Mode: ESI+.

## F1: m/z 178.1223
ABUNDANT (above 20% of base peak): 178.1226 [C11H16NO+ precursor] 119.0492 [C8H7O+]
LESS ABUNDANT (5-20%): 91.0543 [C7H7+]
LOW ABUNDANCE (below 5%): 120.0525
What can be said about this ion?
Composition C11H16NO+; not identified further. Observed at 8.5 min.

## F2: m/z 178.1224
ABUNDANT (above 20% of base peak): 178.1226 [C11H16NO+ precursor] 119.0492 [C8H7O+]
LESS ABUNDANT (5-20%): 91.0543 [C7H7+] 120.0525
Annotation?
Composition C11H16NO+; not identified further. Observed at 7.6 min.

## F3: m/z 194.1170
ABUNDANT (above 20% of base peak): 194.1175 [C11H16NO2+ precursor] 135.0439 [C8H7O2+]
LESS ABUNDANT (5-20%): 136.0474
LOW ABUNDANCE (below 5%): 107.0491 [C7H7O+]
Annotation?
Composition C11H16NO2+; not identified further. Observed at 7.4 min.

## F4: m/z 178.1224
ABUNDANT (above 20% of base peak): 178.1226 [C11H16NO+ precursor] 119.0491 [C8H7O+]
LESS ABUNDANT (5-20%): 91.0542 [C7H7+] 120.0526
LOW ABUNDANCE (below 5%): 121.0647 [C8H9O+]
What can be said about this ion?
Composition C11H16NO+; not identified further. Observed at 7.5 min.

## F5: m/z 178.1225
ABUNDANT (above 20% of base peak): 178.1226 [C11H16NO+ precursor] 119.0491 [C8H7O+]
LESS ABUNDANT (5-20%): 91.0542 [C7H7+] 120.0524
Which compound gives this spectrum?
Composition C11H16NO+; not identified further. Observed at 8.2 min.

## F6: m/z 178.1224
ABUNDANT (above 20% of base peak): 178.1227 [C11H16NO+ precursor] 119.0492 [C8H7O+]
LESS ABUNDANT (5-20%): 91.0543 [C7H7+] 120.0525
LOW ABUNDANCE (below 5%): 133.1012 [C10H13+]
Identity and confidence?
Composition C11H16NO+; not identified further. Observed at 7.7 min.

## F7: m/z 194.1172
ABUNDANT (above 20% of base peak): 194.1175 [C11H16NO2+ precursor] 135.0440 [C8H7O2+]
LESS ABUNDANT (5-20%): 136.0475
LOW ABUNDANCE (below 5%): 107.0491 [C7H7O+]
Identity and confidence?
Composition C11H16NO2+; not identified further. Observed at 8.1 min.

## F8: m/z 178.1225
ABUNDANT (above 20% of base peak): 178.1226 [C11H16NO+ precursor] 119.0492 [C8H7O+]
LESS ABUNDANT (5-20%): 91.0543 [C7H7+] 120.0526
Which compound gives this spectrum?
Composition C11H16NO+; not identified further. Observed at 8.1 min.

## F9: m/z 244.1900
ABUNDANT (above 20% of base peak): 226.1803 [C13H24NO2+] 180.1747 [C12H22N+] 227.1837
LESS ABUNDANT (5-20%): 163.1482 [C12H19+] 81.0700 [C6H9+] 83.0857 [C6H11+] 95.0855 [C7H11+] 107.0856 [C8H11+] 181.1586 [C12H21O+] 198.1851 [C12H24NO+] 121.1012 [C9H13+] 97.1012 [C7H13+] 181.1778
LOW ABUNDANCE (below 5%): 173.1326 [C13H17+] 208.1695 [C13H22NO+] 111.0804 [C7H11O+]
What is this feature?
Ion C13H26NO3+, likely [M+H]+ of C13H25NO3; structure open. Observed at 7.4 min.
Candidates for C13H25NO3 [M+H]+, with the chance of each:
- 13-amino-13-oxotridecanoic acid, NC(=O)CCCCCCCCCCCC(=O)O (in silico): 21%
- other: 79%

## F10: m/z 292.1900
ABUNDANT (above 20% of base peak): 292.1901 [C17H26NO3+ precursor] 81.0701 [C6H9+] 109.0649 [C7H9O+] 107.0855 [C8H11+]
LESS ABUNDANT (5-20%): 184.1334 [C10H18NO2+] 153.0913 [C9H13O2+] 79.0545 [C6H7+] 222.9611 152.1071 [C9H14NO+] 82.0733 135.0800 [C9H11O+]
LOW ABUNDANCE (below 5%): 275.1632 [C17H23O3+] 124.1120 [C8H14N+] 250.9561
Which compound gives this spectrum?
Ion formula probably C17H26NO3+. Observed at 7.6 min.

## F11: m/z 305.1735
ABUNDANT (above 20% of base peak): 305.1735 [C18H25O4+ precursor] 287.1637 [C18H23O3+]
LESS ABUNDANT (5-20%): 245.1539 [C16H21O2+] 121.1013 [C9H13+] 93.0703 [C7H9+] 147.0815 [C10H11O+] 192.2083 287.1990 135.0807 [C9H11O+] 95.0858 [C7H11+] 203.1059 [C13H15O2+] 269.1514 143.0856 [C11H11+] 227.1426 [C16H19O+] 105.0698 [C8H9+] 151.0992 119.0857 [C9H11+]
LOW ABUNDANCE (below 5%): 95.0495 [C6H7O+]
Identity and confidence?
Ion formula probably C18H25O4+. Observed at 8.4 min.

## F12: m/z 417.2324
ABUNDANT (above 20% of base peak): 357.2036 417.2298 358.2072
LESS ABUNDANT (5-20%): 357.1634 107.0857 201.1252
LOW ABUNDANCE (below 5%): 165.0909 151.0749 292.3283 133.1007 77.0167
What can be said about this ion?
Unassigned. Observed at 7.6 min.

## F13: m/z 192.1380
ABUNDANT (above 20% of base peak): 119.0492 [C8H7O+] 192.1382 [C12H18NO+ precursor]
LESS ABUNDANT (5-20%): 120.0525 100.0757 [C5H10NO+]
Annotation?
Composition C12H18NO+; not identified further. Class: Benzene and substituted derivatives. Observed at 7.8 min.

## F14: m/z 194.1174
ABUNDANT (above 20% of base peak): 194.1176 [C11H16NO2+ precursor] 135.0441 [C8H7O2+]
LESS ABUNDANT (5-20%): 136.0475
LOW ABUNDANCE (below 5%): 107.0493 [C7H7O+]
What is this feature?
Composition C11H16NO2+; not identified further. Observed at 8.3 min.

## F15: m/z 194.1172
ABUNDANT (above 20% of base peak): 194.1176 [C11H16NO2+ precursor] 135.0440 [C8H7O2+]
LESS ABUNDANT (5-20%): 136.0474
LOW ABUNDANCE (below 5%): 107.0491 [C7H7O+]
What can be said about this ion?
Composition C11H16NO2+; not identified further. Observed at 8.2 min.

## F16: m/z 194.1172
ABUNDANT (above 20% of base peak): 194.1175 [C11H16NO2+ precursor] 135.0440 [C8H7O2+]
LESS ABUNDANT (5-20%): 136.0475
LOW ABUNDANCE (below 5%): 107.0492 [C7H7O+]
Identity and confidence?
Composition C11H16NO2+; not identified further. Observed at 8.4 min.

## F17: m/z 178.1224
ABUNDANT (above 20% of base peak): 178.1227 [C11H16NO+ precursor] 119.0492 [C8H7O+]
LESS ABUNDANT (5-20%): 91.0543 [C7H7+]
LOW ABUNDANCE (below 5%): 120.0525
What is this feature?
Composition C11H16NO+; not identified further. Observed at 7.7 min.

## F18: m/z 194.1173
ABUNDANT (above 20% of base peak): 194.1176 [C11H16NO2+ precursor] 135.0441 [C8H7O2+]
LESS ABUNDANT (5-20%): 136.0475
LOW ABUNDANCE (below 5%): 107.0490 [C7H7O+] 177.1636
Identity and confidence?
Composition C11H16NO2+; not identified further. Observed at 8.0 min.
Candidates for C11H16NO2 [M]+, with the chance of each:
- (4-carboxyphenyl)methyl-trimethylazanium, C[N+](C)(C)Cc1ccc(C(=O)O)cc1: 9%
- C[N+](C)(C)CC(=O)c1ccc(O)cc1 (in silico): 5%
- other: 86%

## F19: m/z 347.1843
ABUNDANT (above 20% of base peak): 113.0599 [C6H9O2+] 347.1837 [C20H27O5+ precursor]
LESS ABUNDANT (5-20%): 296.9268 330.1777 324.9233 130.0868 329.1752 [C20H25O4+] 161.0965 [C11H13O+] 171.1161 [C13H15+] 109.0648 [C7H9O+] 165.0545 [C9H9O3+] 173.0962 [C12H13O+] 91.0543 [C7H7+]
LOW ABUNDANCE (below 5%): 133.1003 [C10H13+] 147.1172 [C11H15+] 80.9483 93.0699 [C7H9+] 109.1012 [C8H13+]
What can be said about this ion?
Composition C20H27O5+; not identified further. Observed at 8.4 min.

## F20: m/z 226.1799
ABUNDANT (above 20% of base peak): 226.1802 [C13H24NO2+ precursor] 180.1747 [C12H22N+] 163.1481 [C12H19+] 81.0700 [C6H9+] 83.0857 [C6H11+] 184.9692 95.0855 [C7H11+]
LESS ABUNDANT (5-20%): 107.0855 [C8H11+] 121.1011 [C9H13+] 97.1012 [C7H13+] 208.1698 [C13H22NO+] 181.1586 [C12H21O+] 181.1779 90.9767 198.1851 93.0700 [C7H9+] 173.1326 [C13H17+] 111.0805 [C7H11O+]
Best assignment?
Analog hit: Brassylic acid | O=C(O)CCCCCCCCCCCC(=O)O | [M+H-H2O]+ | delta -0.9840 | +HN -O. 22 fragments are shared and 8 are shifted. Ion formula C13H24NO2+. The formula is firmer than the structure. Observed at 7.4 min.

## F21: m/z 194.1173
ABUNDANT (above 20% of base peak): 194.1175 [C11H16NO2+ precursor] 135.0440 [C8H7O2+]
LESS ABUNDANT (5-20%): 136.0475
LOW ABUNDANCE (below 5%): 107.0491 [C7H7O+]
Identity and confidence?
Composition C11H16NO2+; not identified further. Observed at 8.2 min.

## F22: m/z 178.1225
ABUNDANT (above 20% of base peak): 178.1227 [C11H16NO+ precursor] 119.0492 [C8H7O+]
LESS ABUNDANT (5-20%): 91.0543 [C7H7+]
LOW ABUNDANCE (below 5%): 120.0525
Annotation?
Composition C11H16NO+; not identified further. Observed at 8.3 min.

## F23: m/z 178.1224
ABUNDANT (above 20% of base peak): 178.1227 [C11H16NO+ precursor] 119.0492 [C8H7O+]
LESS ABUNDANT (5-20%): 91.0543 [C7H7+]
LOW ABUNDANCE (below 5%): 120.0525
Annotation?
Composition C11H16NO+; not identified further. Observed at 7.9 min.

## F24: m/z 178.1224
ABUNDANT (above 20% of base peak): 178.1226 [C11H16NO+ precursor] 119.0492 [C8H7O+]
LESS ABUNDANT (5-20%): 91.0543 [C7H7+] 120.0525
Best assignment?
Composition C11H16NO+; not identified further. Observed at 8.0 min.

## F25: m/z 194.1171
ABUNDANT (above 20% of base peak): 194.1176 [C11H16NO2+ precursor] 135.0440 [C8H7O2+]
LESS ABUNDANT (5-20%): 136.0474
LOW ABUNDANCE (below 5%): 107.0492 [C7H7O+]
Identity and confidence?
Composition C11H16NO2+; not identified further. Observed at 7.9 min.

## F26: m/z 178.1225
ABUNDANT (above 20% of base peak): 178.1227 [C11H16NO+ precursor] 119.0493 [C8H7O+]
LESS ABUNDANT (5-20%): 91.0543 [C7H7+]
LOW ABUNDANCE (below 5%): 120.0525
Identity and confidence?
Composition C11H16NO+; not identified further. Observed at 8.4 min.

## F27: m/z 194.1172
ABUNDANT (above 20% of base peak): 194.1175 [C11H16NO2+ precursor] 135.0440 [C8H7O2+]
LESS ABUNDANT (5-20%): 136.0475
LOW ABUNDANCE (below 5%): 107.0491 [C7H7O+]
Which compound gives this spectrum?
Composition C11H16NO2+; not identified further. Observed at 7.5 min.

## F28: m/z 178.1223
ABUNDANT (above 20% of base peak): 178.1226 [C11H16NO+ precursor] 119.0492 [C8H7O+]
LESS ABUNDANT (5-20%): 91.0543 [C7H7+] 120.0525
Identity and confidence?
Composition C11H16NO+; not identified further. Observed at 7.8 min.

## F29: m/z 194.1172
ABUNDANT (above 20% of base peak): 194.1176 [C11H16NO2+ precursor] 135.0440 [C8H7O2+]
LESS ABUNDANT (5-20%): 136.0475
LOW ABUNDANCE (below 5%): 107.0491 [C7H7O+] 149.0961 [C10H13O+] 177.0910 [C11H13O2+]
Best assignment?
Composition C11H16NO2+; not identified further. Observed at 7.6 min.

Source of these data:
Source given for the study: environmental samples
Instrument: Q Exactive
Study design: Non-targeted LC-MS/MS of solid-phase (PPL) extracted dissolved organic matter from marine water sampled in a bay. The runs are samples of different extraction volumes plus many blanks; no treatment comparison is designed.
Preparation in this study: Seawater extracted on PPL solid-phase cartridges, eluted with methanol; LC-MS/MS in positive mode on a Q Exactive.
Method: positive mode
Extract: PPL solid-phase extraction
Material: seawater dissolved organic matter
Project: Marine DOM Hawaii K-Bay Survey
